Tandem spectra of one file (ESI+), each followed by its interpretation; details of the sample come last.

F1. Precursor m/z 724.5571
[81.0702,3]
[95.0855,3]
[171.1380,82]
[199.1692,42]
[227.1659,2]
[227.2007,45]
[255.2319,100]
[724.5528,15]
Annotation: Ion C38H78NO11+, likely [M+NH4]+ of C38H74O11; structure open. Retention 8.5 min.
Candidates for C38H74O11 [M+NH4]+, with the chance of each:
  18% CCCCCCCCCCCCCC(=O)OCCOCCOCCOCCOCCOCCOCCOCCOC(=O)CCCCCCC (in silico)
  4% CCCCCCCCCCCC(=O)OCCOCCOCCOCCOCCOCCOCCOCCOC(=O)CCCCCCCCC
  78% none of these
Fragment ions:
  171.1380: C10H19O2+
  199.1692: C12H23O2+
  227.2007: C14H27O2+
  255.2319: C16H31O2+
  724.5528: C38H78NO11+ precursor

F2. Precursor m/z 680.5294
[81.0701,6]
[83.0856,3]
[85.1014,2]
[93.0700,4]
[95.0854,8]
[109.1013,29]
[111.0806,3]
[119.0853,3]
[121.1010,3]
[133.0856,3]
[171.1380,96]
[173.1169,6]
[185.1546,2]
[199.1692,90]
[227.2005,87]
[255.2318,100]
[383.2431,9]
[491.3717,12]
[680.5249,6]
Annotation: Ion C36H74NO10+, likely [M+NH4]+ of C36H70O10; structure open. Retention 8.5 min.
Candidates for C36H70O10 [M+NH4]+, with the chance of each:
  20% CCCCCCCCCCCCCC(=O)OCCOCCOCCOCCOCCOCCOCCOC(=O)CCCCCCC (in silico)
  80% none of these
Fragment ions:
  81.0701: C6H9+
  95.0854: C7H11+
  109.1013: C8H13+
  171.1380: C10H19O2+
  173.1169: C9H17O3+
  199.1692: C12H23O2+
  227.2005: C14H27O2+
  255.2318: C16H31O2+
  680.5249: C36H74NO10+ precursor

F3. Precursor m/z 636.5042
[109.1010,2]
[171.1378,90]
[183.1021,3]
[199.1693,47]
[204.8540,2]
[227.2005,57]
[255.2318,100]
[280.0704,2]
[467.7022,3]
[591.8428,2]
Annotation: Ion C34H70NO9+, likely [M+NH4]+ of C34H66O9; structure open. Retention 8.5 min.
Candidates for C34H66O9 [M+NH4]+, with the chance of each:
  20% CCCCCCCCCCCCCC(=O)OCCOCCOCCOCCOCCOCCOC(=O)CCCCCCC (in silico)
  3% CCCCCCCCCCCC(=O)OCCOCCOCCOCCOCCOCCOC(=O)CCCCCCCCC
  77% none of these
Fragment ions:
  171.1378: C10H19O2+
  199.1693: C12H23O2+
  227.2005: C14H27O2+
  255.2318: C16H31O2+

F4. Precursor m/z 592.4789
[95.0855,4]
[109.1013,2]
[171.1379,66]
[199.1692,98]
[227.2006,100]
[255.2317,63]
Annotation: Ion C32H66NO8+, likely [M+NH4]+ of C32H62O8; structure open. Likely class: Glycerolipids. Retention 8.6 min.
Candidates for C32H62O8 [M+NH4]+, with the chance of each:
  20% CCCCCCCCCCCCCC(=O)OCCOCCOCCOCCOCCOC(=O)CCCCCCC (in silico)
  4% CCCCCCCCCCCC(=O)OCCOCCOCCOCCOCCOC(=O)CCCCCCCCC
  76% none of these
Fragment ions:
  171.1379: C10H19O2+
  199.1692: C12H23O2+
  227.2006: C14H27O2+
  255.2317: C16H31O2+

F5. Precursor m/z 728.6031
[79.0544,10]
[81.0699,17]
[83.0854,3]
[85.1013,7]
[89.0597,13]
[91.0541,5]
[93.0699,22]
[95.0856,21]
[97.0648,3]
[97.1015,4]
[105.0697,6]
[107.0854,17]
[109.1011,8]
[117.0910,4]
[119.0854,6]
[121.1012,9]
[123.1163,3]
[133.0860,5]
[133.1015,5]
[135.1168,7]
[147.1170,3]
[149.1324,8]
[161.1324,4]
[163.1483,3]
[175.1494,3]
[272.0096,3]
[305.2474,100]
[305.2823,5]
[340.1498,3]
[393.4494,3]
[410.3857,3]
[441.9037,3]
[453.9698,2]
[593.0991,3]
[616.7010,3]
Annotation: Ion formula probably C42H82NO8+. Retention 9.3 min.
Fragment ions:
  79.0544: C6H7+
  81.0699: C6H9+
  85.1013: C6H13+
  91.0541: C7H7+
  93.0699: C7H9+
  95.0856: C7H11+
  105.0697: C8H9+
  107.0854: C8H11+
  109.1011: C8H13+
  117.0910: C6H13O2+
  119.0854: C9H11+
  121.1012: C9H13+
  135.1168: C10H15+
  149.1324: C11H17+
  305.2474: C20H33O2+

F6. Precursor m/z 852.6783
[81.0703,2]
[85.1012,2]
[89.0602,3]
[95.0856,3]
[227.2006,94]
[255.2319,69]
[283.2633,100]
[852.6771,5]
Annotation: Ion C46H94NO12+, likely [M+NH4]+ of C46H90O12; structure open. Likely class: Glycerolipids. Retention 9.5 min.
Candidates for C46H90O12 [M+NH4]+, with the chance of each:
  48% CCCCCCCCCCCCCCCC(=O)OCCOCCOCCOCCOCCOCCOCCOCCOCCOC(=O)CCCCCCCCCCC
  6% CCCCCCCCCCCCCC(=O)OCCOCCOCCOCCOCCOCCOCCOCCOCCOC(=O)CCCCCCCCCCCCC (in silico)
  46% none of these
Fragment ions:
  227.2006: C14H27O2+
  255.2319: C16H31O2+
  283.2633: C18H35O2+
  852.6771: C46H94NO12+ precursor

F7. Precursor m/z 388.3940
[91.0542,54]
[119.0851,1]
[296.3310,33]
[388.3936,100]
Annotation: Composition C27H50N+; not identified further. Likely class: Benzene and substituted derivatives. Retention 9.7 min.
Fragment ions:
  91.0542: C7H7+
  296.3310: C20H42N+ (loss of C7H8)
  388.3936: C27H50N+ precursor

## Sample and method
Source given for the study: Homo sapiens
MS platform: Q Exactive
Study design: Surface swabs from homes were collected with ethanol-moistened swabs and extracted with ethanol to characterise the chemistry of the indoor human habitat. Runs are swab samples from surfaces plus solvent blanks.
Setting: house
Material: surface swab
Extract: ethanol
Project: Homechem LCMS data
Keywords: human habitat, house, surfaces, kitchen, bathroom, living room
